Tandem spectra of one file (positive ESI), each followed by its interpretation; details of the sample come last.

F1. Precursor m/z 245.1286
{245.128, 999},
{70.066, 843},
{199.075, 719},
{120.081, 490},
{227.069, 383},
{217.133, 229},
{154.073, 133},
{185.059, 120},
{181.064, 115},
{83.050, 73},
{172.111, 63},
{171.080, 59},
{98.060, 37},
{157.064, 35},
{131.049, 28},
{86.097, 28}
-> Composition C14H17N2O2+; not identified further. Confidence 1.00. Eluted at 18.0 min.
Peaks:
  m/z 70.066 C4H8N+ (C10H9NO2 lost)
  m/z 83.050 C5H7O+ (C9H10N2O lost)
  m/z 98.060 C5H8NO+ (C9H9NO lost)
  m/z 120.081 C8H10N+ (C6H7NO2 lost)
  m/z 154.073 C7H10N2O2+•
  m/z 157.064 C11H9O+ (C3H8N2O lost)
  m/z 171.080 C12H11O+ (C2H6N2O lost)
  m/z 172.111 C12H14N+ (C2H3NO2 lost)
  m/z 181.064 C13H9O+ (CH8N2O lost)
  m/z 185.059 C12H9O2+ (C2H8N2 lost)
  m/z 199.075 C13H11O2+ (CH6N2 lost)
  m/z 217.133 C13H17N2O+ (CO lost)
  m/z 245.128 C14H17N2O2+ (precursor)

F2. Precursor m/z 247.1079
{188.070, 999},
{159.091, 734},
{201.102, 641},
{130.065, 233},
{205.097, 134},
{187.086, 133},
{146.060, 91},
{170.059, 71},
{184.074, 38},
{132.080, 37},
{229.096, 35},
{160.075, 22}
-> Putatively N-Acetyltryptophan (C13H14N2O3, [M+H]+): CC(=O)NC(Cc1c[nH]c2ccccc12)C(=O)O. Eluted at 18.0 min.
Peaks:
  m/z 130.065 C9H8N+ indolylmethyl (quinolinium)
  m/z 132.080 C9H10N+ from *Cc1c[nH]c2ccccc12
  m/z 146.060 C9H8NO+ (C4H7NO2 lost)
  m/z 159.091 C10H11N2+ tryptophan immonium
  m/z 160.075 C10H10NO+ (C3H5NO2 lost)
  m/z 170.059 C11H8NO+ (C2H7NO2 lost)
  m/z 184.074 C12H10NO+ (CH5NO2 lost)
  m/z 187.086 C11H11N2O+ (C2H4O2 lost)
  m/z 188.070 C11H10NO2+ from *C(Cc1c[nH]c2ccccc12)C(=O)O
  m/z 201.102 C12H13N2O+ (CH2O2 lost)
  m/z 205.097 C11H13N2O2+ (C2H2O lost)
  m/z 229.096 C13H13N2O2+ (H2O lost)

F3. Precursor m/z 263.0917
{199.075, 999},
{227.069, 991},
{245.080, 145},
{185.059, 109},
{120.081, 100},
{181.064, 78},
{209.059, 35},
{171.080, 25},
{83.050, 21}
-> Best formula C14H14O5 as [M+H]+; not identified further. Eluted at 18.1 min.
Peaks:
  m/z 181.064 C13H9O+ (CH6O4 lost)
  m/z 185.059 C12H9O2+ (C2H6O3 lost)
  m/z 199.075 C13H11O2+ (CH2O2 + H2O lost)
  m/z 227.069 C14H11O3+ (2 H2O lost)
  m/z 245.080 C14H13O4+ (H2O lost)

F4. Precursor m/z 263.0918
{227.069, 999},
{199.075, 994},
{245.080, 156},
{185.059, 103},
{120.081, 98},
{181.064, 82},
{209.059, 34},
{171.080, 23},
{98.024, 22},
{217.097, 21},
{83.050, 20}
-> Likely formula C14H14O5 ([M+H]+, ion C14H15O5+). Confidence 0.79. Eluted at 18.0 min.
Peaks:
  m/z 181.064 C13H9O+ (CH6O4 lost)
  m/z 185.059 C12H9O2+ (C2H6O3 lost)
  m/z 199.075 C13H11O2+ (CH2O2 + H2O lost)
  m/z 227.069 C14H11O3+ (2 H2O lost)
  m/z 245.080 C14H13O4+ (H2O lost)

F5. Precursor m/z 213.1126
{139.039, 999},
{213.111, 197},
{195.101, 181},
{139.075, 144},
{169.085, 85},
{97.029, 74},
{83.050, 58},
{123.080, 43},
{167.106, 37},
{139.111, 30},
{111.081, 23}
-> Likely formula C11H16O4 ([M+H]+, ion C11H17O4+). Confidence 0.97. Eluted at 18.0 min.
Structure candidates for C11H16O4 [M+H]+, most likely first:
  22% Germicidin O, Cc1c(C(C)C(C)O)oc(=O)c(C)c1O
  17% Germicidin N, CCc1c(O)cc(C(C)C(C)O)oc1=O
  61% other
Peaks:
  m/z 83.050 C5H7O+ (C6H10O3 lost)
  m/z 97.029 C5H5O2+ (C6H12O2 lost)
  m/z 123.080 C8H11O+ (C3H6O3 lost)
  m/z 139.039 C7H7O3+ (C4H10O lost)
  m/z 139.075 C8H11O2+ (C3H6O2 lost)
  m/z 169.085 C9H13O3+ (C2H4O lost)
  m/z 195.101 C11H15O3+ (H2O lost)
  m/z 213.111 C11H17O4+ (precursor)

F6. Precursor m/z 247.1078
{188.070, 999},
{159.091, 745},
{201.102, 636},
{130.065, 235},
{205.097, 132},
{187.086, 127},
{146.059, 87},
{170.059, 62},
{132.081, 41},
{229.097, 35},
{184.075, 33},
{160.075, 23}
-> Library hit: N-Acetyltryptophan; C13H14N2O3; [M+H]+; CC(=O)NC(Cc1c[nH]c2ccccc12)C(=O)O. Eluted at 18.1 min.
Peaks:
  m/z 130.065 C9H8N+ indolylmethyl (quinolinium)
  m/z 132.081 C9H10N+ from *Cc1c[nH]c2ccccc12
  m/z 146.059 C9H8NO+ (C4H7NO2 lost)
  m/z 159.091 C10H11N2+ tryptophan immonium
  m/z 160.075 C10H10NO+ (C3H5NO2 lost)
  m/z 170.059 C11H8NO+ (C2H7NO2 lost)
  m/z 184.075 C12H10NO+ (CH5NO2 lost)
  m/z 187.086 C11H11N2O+ (C2H4O2 lost)
  m/z 188.070 C11H10NO2+ from *C(Cc1c[nH]c2ccccc12)C(=O)O
  m/z 201.102 C12H13N2O+ (CH2O2 lost)
  m/z 205.097 C11H13N2O2+ (C2H2O lost)
  m/z 229.097 C13H13N2O2+ (H2O lost)

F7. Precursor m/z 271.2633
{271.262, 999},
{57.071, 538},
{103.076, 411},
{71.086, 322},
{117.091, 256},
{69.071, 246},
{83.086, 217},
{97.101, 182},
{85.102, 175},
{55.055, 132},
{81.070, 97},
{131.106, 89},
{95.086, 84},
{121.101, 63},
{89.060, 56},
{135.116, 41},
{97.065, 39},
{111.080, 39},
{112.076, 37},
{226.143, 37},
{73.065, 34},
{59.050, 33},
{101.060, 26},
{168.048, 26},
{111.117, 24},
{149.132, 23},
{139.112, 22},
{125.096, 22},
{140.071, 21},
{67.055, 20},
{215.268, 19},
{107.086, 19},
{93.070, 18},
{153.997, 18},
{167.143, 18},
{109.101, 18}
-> Likely formula C17H34O2 ([M+H]+, ion C17H35O2+). Confidence 0.98. Eluted at 18.0 min.
Structure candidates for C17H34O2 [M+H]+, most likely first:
  38% Methyl hexadecanoate, CCCCCCCCCCCCCCCC(=O)OC
  62% other
Peaks:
  m/z 57.071 C4H9+
  m/z 59.050 C3H7O+
  m/z 69.071 C5H9+
  m/z 71.086 C5H11+
  m/z 73.065 C4H9O+ (C13H26O lost)
  m/z 81.070 C6H9+ (C11H26O2 lost)
  m/z 83.086 C6H11+ (C11H24O2 lost)
  m/z 85.102 C6H13+ (C11H22O2 lost)
  m/z 95.086 C7H11+ (C10H24O2 lost)
  m/z 97.065 C6H9O+ (C11H26O lost)
  m/z 97.101 C7H13+ (C10H22O2 lost)
  m/z 101.060 C5H9O2+ (C12H26 lost)
  m/z 103.076 C5H11O2+ (C12H24 lost)
  m/z 111.080 C7H11O+ (C10H24O lost)
  m/z 111.117 C8H15+ (C9H20O2 lost)
  m/z 117.091 C6H13O2+ (C11H22 lost)
  m/z 121.101 C9H13+ (C8H22O2 lost)
  m/z 125.096 C8H13O+ (C9H22O lost)
  m/z 131.106 C7H15O2+ (C10H20 lost)
  m/z 135.116 C10H15+ (C7H20O2 lost)
  m/z 139.112 C9H15O+ (C8H20O lost)
  m/z 149.132 C11H17+ (C6H18O2 lost)
  m/z 271.262 C17H35O2+ (precursor)

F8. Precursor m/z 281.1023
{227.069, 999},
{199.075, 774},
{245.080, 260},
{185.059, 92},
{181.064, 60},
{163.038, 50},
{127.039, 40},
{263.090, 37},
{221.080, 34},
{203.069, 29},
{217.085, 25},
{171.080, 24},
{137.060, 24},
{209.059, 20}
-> Likely formula C14H16O6 ([M+H]+, ion C14H17O6+). Confidence 0.93. Eluted at 18.0 min.
Structure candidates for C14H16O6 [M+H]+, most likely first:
  30% Juglomycin I, O=C(O)CC(O)CC1CC(=O)c2c(O)cccc2C1O
  70% other
Peaks:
  m/z 127.039 C6H7O3+ (C8H10O3 lost)
  m/z 163.038 C9H7O3+ (C5H10O3 lost)
  m/z 181.064 C13H9O+ (CH8O5 lost)
  m/z 185.059 C12H9O2+ (C2H8O4 lost)
  m/z 199.075 C13H11O2+ (CH6O4 lost)
  m/z 227.069 C14H11O3+ (3 H2O lost)
  m/z 245.080 C14H13O4+ (2 H2O lost)

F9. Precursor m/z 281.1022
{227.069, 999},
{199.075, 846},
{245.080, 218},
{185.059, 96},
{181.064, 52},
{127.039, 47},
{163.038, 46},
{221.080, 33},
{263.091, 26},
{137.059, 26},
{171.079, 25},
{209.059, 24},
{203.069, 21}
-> Likely formula C14H16O6 ([M+H]+, ion C14H17O6+). Confidence 0.93. Eluted at 18.1 min.
Structure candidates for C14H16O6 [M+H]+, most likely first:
  30% Juglomycin I, O=C(O)CC(O)CC1CC(=O)c2c(O)cccc2C1O
  70% other
Peaks:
  m/z 127.039 C6H7O3+ (C8H10O3 lost)
  m/z 163.038 C9H7O3+ (C5H10O3 lost)
  m/z 181.064 C13H9O+ (CH8O5 lost)
  m/z 185.059 C12H9O2+ (C2H8O4 lost)
  m/z 199.075 C13H11O2+ (CH6O4 lost)
  m/z 227.069 C14H11O3+ (3 H2O lost)
  m/z 245.080 C14H13O4+ (2 H2O lost)

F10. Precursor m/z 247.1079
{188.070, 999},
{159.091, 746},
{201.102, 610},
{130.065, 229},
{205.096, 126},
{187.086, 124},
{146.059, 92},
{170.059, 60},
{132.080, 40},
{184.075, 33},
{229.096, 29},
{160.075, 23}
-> Neutral formula C13H14N2O3 ([M+H]+); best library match N-Acetyltryptophan, SMILES CC(=O)NC(Cc1c[nH]c2ccccc12)C(=O)O. Eluted at 18.1 min.
Peaks:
  m/z 130.065 C9H8N+ indolylmethyl (quinolinium)
  m/z 132.080 C9H10N+ from *Cc1c[nH]c2ccccc12
  m/z 146.059 C9H8NO+ (C4H7NO2 lost)
  m/z 159.091 C10H11N2+ tryptophan immonium
  m/z 160.075 C10H10NO+ (C3H5NO2 lost)
  m/z 170.059 C11H8NO+ (C2H7NO2 lost)
  m/z 184.075 C12H10NO+ (CH5NO2 lost)
  m/z 187.086 C11H11N2O+ (C2H4O2 lost)
  m/z 188.070 C11H10NO2+ from *C(Cc1c[nH]c2ccccc12)C(=O)O
  m/z 201.102 C12H13N2O+ (CH2O2 lost)
  m/z 205.096 C11H13N2O2+ (C2H2O lost)
  m/z 229.096 C13H13N2O2+ (H2O lost)

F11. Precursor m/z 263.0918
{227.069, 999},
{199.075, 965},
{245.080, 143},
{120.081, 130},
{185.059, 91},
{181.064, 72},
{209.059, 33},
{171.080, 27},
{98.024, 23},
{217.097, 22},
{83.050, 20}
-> Ion C14H15O5+; neutral C14H14O5, RDBE 8; structure open. Eluted at 18.0 min.
Peaks:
  m/z 181.064 C13H9O+ (CH6O4 lost)
  m/z 185.059 C12H9O2+ (C2H6O3 lost)
  m/z 199.075 C13H11O2+ (CH2O2 + H2O lost)
  m/z 227.069 C14H11O3+ (2 H2O lost)
  m/z 245.080 C14H13O4+ (H2O lost)

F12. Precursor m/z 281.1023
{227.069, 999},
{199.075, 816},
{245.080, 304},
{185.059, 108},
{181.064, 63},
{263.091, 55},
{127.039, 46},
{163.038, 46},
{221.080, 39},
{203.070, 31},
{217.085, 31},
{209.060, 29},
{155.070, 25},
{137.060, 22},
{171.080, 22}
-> Likely formula C14H16O6 ([M+H]+, ion C14H17O6+). Confidence 0.93. Eluted at 18.0 min.
Structure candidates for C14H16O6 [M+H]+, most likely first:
  30% Juglomycin I, O=C(O)CC(O)CC1CC(=O)c2c(O)cccc2C1O
  70% other
Peaks:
  m/z 127.039 C6H7O3+ (C8H10O3 lost)
  m/z 163.038 C9H7O3+ (C5H10O3 lost)
  m/z 181.064 C13H9O+ (CH8O5 lost)
  m/z 185.059 C12H9O2+ (C2H8O4 lost)
  m/z 199.075 C13H11O2+ (CH6O4 lost)
  m/z 227.069 C14H11O3+ (3 H2O lost)
  m/z 245.080 C14H13O4+ (2 H2O lost)
  m/z 263.091 C14H15O5+ (H2O lost)

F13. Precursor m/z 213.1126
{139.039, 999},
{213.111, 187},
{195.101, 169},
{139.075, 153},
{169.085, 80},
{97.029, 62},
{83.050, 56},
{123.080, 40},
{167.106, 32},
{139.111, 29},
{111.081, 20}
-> Composition C11H17O4+; not identified further. Confidence 0.97. Eluted at 18.0 min.
Peaks:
  m/z 83.050 C5H7O+ (C6H10O3 lost)
  m/z 97.029 C5H5O2+ (C6H12O2 lost)
  m/z 139.039 C7H7O3+ (C4H10O lost)
  m/z 139.075 C8H11O2+ (C3H6O2 lost)
  m/z 169.085 C9H13O3+ (C2H4O lost)
  m/z 195.101 C11H15O3+ (H2O lost)
  m/z 213.111 C11H17O4+ (precursor)

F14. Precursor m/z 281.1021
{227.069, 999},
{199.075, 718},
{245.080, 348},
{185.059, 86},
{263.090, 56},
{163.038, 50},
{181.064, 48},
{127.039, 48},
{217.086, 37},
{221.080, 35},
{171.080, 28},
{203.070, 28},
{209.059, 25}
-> Likely formula C14H16O6 ([M+H]+, ion C14H17O6+). Confidence 0.93. Eluted at 18.0 min.
Structure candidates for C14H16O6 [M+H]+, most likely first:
  30% Juglomycin I, O=C(O)CC(O)CC1CC(=O)c2c(O)cccc2C1O
  70% other
Peaks:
  m/z 127.039 C6H7O3+ (C8H10O3 lost)
  m/z 163.038 C9H7O3+ (C5H10O3 lost)
  m/z 181.064 C13H9O+ (CH8O5 lost)
  m/z 185.059 C12H9O2+ (C2H8O4 lost)
  m/z 199.075 C13H11O2+ (CH6O4 lost)
  m/z 227.069 C14H11O3+ (3 H2O lost)
  m/z 245.080 C14H13O4+ (2 H2O lost)
  m/z 263.090 C14H15O5+ (H2O lost)

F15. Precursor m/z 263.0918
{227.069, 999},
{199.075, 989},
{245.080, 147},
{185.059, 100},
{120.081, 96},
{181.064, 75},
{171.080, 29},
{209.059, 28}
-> Composition C14H15O5+; not identified further. Confidence 0.99. Eluted at 18.1 min.
Peaks:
  m/z 181.064 C13H9O+ (CH6O4 lost)
  m/z 185.059 C12H9O2+ (C2H6O3 lost)
  m/z 199.075 C13H11O2+ (CH2O2 + H2O lost)
  m/z 227.069 C14H11O3+ (2 H2O lost)
  m/z 245.080 C14H13O4+ (H2O lost)

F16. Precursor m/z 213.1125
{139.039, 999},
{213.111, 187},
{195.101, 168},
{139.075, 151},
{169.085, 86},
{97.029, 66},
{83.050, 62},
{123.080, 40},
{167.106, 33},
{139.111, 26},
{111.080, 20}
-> Likely formula C11H16O4 ([M+H]+, ion C11H17O4+). Confidence 0.97. Eluted at 18.1 min.
Structure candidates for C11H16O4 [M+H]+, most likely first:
  22% Germicidin O, Cc1c(C(C)C(C)O)oc(=O)c(C)c1O
  17% Germicidin N, CCc1c(O)cc(C(C)C(C)O)oc1=O
  61% other
Peaks:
  m/z 83.050 C5H7O+ (C6H10O3 lost)
  m/z 97.029 C5H5O2+ (C6H12O2 lost)
  m/z 139.039 C7H7O3+ (C4H10O lost)
  m/z 139.075 C8H11O2+ (C3H6O2 lost)
  m/z 169.085 C9H13O3+ (C2H4O lost)
  m/z 195.101 C11H15O3+ (H2O lost)
  m/z 213.111 C11H17O4+ (precursor)

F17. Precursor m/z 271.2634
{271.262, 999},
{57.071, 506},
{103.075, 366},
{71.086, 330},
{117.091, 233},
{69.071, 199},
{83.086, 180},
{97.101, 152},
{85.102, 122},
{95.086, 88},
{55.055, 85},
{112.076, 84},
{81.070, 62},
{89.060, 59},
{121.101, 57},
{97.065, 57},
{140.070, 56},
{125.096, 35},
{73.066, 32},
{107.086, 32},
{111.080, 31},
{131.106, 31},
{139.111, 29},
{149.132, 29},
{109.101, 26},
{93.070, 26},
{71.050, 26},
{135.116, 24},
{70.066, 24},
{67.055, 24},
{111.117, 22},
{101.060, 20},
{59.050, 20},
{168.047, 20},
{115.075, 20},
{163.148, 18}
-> Likely formula C17H34O2 ([M+H]+, ion C17H35O2+). Confidence 0.98. Eluted at 18.1 min.
Structure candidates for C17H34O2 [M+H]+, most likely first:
  38% Methyl hexadecanoate, CCCCCCCCCCCCCCCC(=O)OC
  62% other
Peaks:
  m/z 55.055 C4H7+
  m/z 57.071 C4H9+
  m/z 67.055 C5H7+
  m/z 69.071 C5H9+
  m/z 71.050 C4H7O+
  m/z 71.086 C5H11+
  m/z 73.066 C4H9O+ (C13H26O lost)
  m/z 81.070 C6H9+ (C11H26O2 lost)
  m/z 83.086 C6H11+ (C11H24O2 lost)
  m/z 85.102 C6H13+ (C11H22O2 lost)
  m/z 93.070 C7H9+ (C10H26O2 lost)
  m/z 95.086 C7H11+ (C10H24O2 lost)
  m/z 97.065 C6H9O+ (C11H26O lost)
  m/z 97.101 C7H13+ (C10H22O2 lost)
  m/z 101.060 C5H9O2+ (C12H26 lost)
  m/z 103.075 C5H11O2+ (C12H24 lost)
  m/z 107.086 C8H11+ (C9H24O2 lost)
  m/z 109.101 C8H13+ (C9H22O2 lost)
  m/z 111.080 C7H11O+ (C10H24O lost)
  m/z 111.117 C8H15+ (C9H20O2 lost)
  m/z 117.091 C6H13O2+ (C11H22 lost)
  m/z 121.101 C9H13+ (C8H22O2 lost)
  m/z 125.096 C8H13O+ (C9H22O lost)
  m/z 131.106 C7H15O2+ (C10H20 lost)
  m/z 135.116 C10H15+ (C7H20O2 lost)
  m/z 139.111 C9H15O+ (C8H20O lost)
  m/z 149.132 C11H17+ (C6H18O2 lost)
  m/z 271.262 C17H35O2+ (precursor)

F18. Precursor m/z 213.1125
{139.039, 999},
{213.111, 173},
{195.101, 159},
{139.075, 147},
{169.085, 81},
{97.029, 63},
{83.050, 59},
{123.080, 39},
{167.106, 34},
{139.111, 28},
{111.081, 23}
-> Likely formula C11H16O4 ([M+H]+, ion C11H17O4+). Confidence 0.97. Eluted at 18.1 min.
Structure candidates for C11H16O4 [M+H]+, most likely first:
  22% Germicidin O, Cc1c(C(C)C(C)O)oc(=O)c(C)c1O
  17% Germicidin N, CCc1c(O)cc(C(C)C(C)O)oc1=O
  61% other
Peaks:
  m/z 83.050 C5H7O+ (C6H10O3 lost)
  m/z 97.029 C5H5O2+ (C6H12O2 lost)
  m/z 139.039 C7H7O3+ (C4H10O lost)
  m/z 139.075 C8H11O2+ (C3H6O2 lost)
  m/z 169.085 C9H13O3+ (C2H4O lost)
  m/z 195.101 C11H15O3+ (H2O lost)
  m/z 213.111 C11H17O4+ (precursor)

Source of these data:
Organism: Streptomyces coelicolor
MS platform: Diones UltiMate 3000
Study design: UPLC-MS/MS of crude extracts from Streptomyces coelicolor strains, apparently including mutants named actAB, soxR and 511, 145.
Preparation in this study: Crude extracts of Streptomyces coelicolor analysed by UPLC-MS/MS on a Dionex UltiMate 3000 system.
Dataset: Streptomyces data August 2019
Keywords: Streptomyces
MassIVE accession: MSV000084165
